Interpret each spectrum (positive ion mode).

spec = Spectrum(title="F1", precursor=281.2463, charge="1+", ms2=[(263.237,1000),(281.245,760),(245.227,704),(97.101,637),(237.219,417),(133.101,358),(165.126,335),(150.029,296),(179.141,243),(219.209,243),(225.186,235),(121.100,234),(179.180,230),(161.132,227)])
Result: Ion formula C18H33O2+; adduct and structure open. Class: Fatty Acyls. Confidence 1.00. RT 6.5 min.
Peaks:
281.245 = precursor
263.237 = C18H31O+
245.227 = C18H29+
237.219 = C16H29O+
219.209 = C16H27+
179.180 = C13H23+
165.126 = C11H17O+
133.101 = C10H13+
121.100 = C9H13+
97.101 = C7H13+

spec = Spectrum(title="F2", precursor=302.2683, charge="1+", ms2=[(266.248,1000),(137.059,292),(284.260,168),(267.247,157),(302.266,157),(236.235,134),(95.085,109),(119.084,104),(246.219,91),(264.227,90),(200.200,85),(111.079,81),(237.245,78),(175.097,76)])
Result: Ion formula C17H36NO3+; adduct and structure open. Confidence 0.93. RT 4.9 min.
Peaks:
302.266 = precursor
266.248 = C17H32NO+
236.235 = C16H30N+
200.200 = C12H26NO+
119.084 = C9H11+
111.079 = C7H11O+
95.085 = C7H11+

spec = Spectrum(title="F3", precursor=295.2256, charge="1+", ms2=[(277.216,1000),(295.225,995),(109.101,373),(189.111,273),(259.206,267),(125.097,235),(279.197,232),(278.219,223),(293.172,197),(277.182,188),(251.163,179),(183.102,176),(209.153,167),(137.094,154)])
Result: Ion formula C18H31O3+; adduct and structure open. Confidence 1.00. RT 4.4 min.
Peaks:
295.225 = precursor
277.216 = C18H29O2+
259.206 = C18H27O+
251.163 = C15H23O3+
209.153 = C13H21O2+
183.102 = C10H15O3+
109.101 = C8H13+

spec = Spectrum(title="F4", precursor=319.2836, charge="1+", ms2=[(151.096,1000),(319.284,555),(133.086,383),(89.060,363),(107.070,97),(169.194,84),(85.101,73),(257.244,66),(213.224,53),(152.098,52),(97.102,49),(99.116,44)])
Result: Ion formula C18H39O4+; adduct and structure open. Class: Organooxygen compounds. Confidence 0.99. RT 5.9 min.
Peaks:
319.284 = precursor
169.194 = C12H25+
151.096 = C6H15O4+
107.070 = C4H11O3+
99.116 = C7H15+
97.102 = C7H13+
85.101 = C6H13+

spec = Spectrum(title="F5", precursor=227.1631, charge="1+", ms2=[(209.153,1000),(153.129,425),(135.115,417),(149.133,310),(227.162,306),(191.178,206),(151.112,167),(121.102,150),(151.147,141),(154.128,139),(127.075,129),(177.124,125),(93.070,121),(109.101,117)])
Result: Ion formula C13H23O3+; adduct and structure open. Confidence 0.96. RT 5.4 min.
Peaks:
227.162 = precursor
209.153 = C13H21O2+
151.147 = C11H19+
151.112 = C10H15O+
149.133 = C11H17+
127.075 = C7H11O2+
121.102 = C9H13+
109.101 = C8H13+
93.070 = C7H9+

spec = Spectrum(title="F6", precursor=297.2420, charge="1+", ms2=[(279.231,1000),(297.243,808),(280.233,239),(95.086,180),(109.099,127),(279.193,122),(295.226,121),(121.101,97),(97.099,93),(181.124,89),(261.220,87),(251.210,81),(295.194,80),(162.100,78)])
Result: Ion formula C18H33O3+; adduct and structure open. Confidence 1.00. RT 5.4 min.
Peaks:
297.243 = precursor
279.231 = C18H31O2+
261.220 = C18H29O+
121.101 = C9H13+
95.086 = C7H11+

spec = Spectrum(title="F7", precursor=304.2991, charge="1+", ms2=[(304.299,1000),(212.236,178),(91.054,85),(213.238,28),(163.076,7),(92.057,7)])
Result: Benzododecinium, CCCCCCCCCCCC[N+](C)(C)Cc1ccccc1 or a close isomer (C21H38N, [M]+). Class: Benzene and substituted derivatives. Confidence 0.97. RT 6.0 min.
Ranked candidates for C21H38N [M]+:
Benzododecinium, CCCCCCCCCCCC[N+](C)(C)Cc1ccccc1 (97%)
something else (3%)
Peaks:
304.299 = precursor
212.236 = C14H30N+
91.054 = C7H7+

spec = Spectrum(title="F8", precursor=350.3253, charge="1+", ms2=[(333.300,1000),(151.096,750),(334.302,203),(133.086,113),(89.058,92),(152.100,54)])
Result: C19H44NO4+; most likely C19H40O4 as [M+NH4]+. No structure assigned. Class: Organooxygen compounds. Confidence 0.96. RT 7.1 min.
Ranked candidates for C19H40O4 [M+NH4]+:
2-[2-(2-tridecoxyethoxy)ethoxy]ethanol, CCCCCCCCCCCCCOCCOCCOCCO (50%)
something else (50%)
Peaks:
333.300 = C19H41O4+
151.096 = C6H15O4+

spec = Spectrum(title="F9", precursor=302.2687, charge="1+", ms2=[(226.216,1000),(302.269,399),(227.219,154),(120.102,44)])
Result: C17H36NO3+; most likely C17H35NO3 as [M+H]+. No structure assigned. Confidence 0.99. RT 5.8 min.
Peaks:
302.269 = precursor
226.216 = C14H28NO+
120.102 = C5H14NO2+

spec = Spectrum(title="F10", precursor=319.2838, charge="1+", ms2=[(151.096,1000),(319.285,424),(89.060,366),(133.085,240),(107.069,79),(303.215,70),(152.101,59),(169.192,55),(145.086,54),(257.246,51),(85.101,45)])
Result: Ion formula C18H39O4+; adduct and structure open. Class: Organooxygen compounds. Confidence 0.99. RT 6.9 min.
Peaks:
319.285 = precursor
257.246 = C16H33O2+
151.096 = C6H15O4+
145.086 = C7H13O3+
107.069 = C4H11O3+
85.101 = C6H13+

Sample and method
Species named by the depositors: Homo sapiens
Mass spectrometer: maXis
Preparation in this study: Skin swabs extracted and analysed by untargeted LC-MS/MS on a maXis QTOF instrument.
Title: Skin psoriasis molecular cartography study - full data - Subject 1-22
